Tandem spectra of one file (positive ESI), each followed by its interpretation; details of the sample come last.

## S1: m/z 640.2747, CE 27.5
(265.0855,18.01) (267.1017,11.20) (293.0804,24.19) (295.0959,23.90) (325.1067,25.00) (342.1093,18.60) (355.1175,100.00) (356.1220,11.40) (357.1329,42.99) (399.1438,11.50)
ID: Not annotated.

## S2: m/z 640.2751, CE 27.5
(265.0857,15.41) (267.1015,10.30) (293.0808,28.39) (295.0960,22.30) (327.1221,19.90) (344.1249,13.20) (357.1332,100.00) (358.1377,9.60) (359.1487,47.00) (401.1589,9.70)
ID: No confident match or formula.

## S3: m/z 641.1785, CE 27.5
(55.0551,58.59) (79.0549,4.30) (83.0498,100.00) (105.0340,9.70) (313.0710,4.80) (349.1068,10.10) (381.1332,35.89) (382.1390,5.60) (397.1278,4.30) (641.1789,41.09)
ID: No confident match or formula.

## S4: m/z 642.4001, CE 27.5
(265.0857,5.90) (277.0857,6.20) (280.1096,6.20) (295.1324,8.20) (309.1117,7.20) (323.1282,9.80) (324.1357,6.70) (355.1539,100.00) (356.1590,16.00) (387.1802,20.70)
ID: Not annotated.

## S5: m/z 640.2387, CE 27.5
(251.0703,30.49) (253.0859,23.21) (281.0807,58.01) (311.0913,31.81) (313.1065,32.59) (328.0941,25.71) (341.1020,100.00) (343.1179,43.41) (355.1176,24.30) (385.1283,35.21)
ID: Unassigned.

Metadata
Study organism: Schisandra chinensis
Acquired on: Q Exactive
Project: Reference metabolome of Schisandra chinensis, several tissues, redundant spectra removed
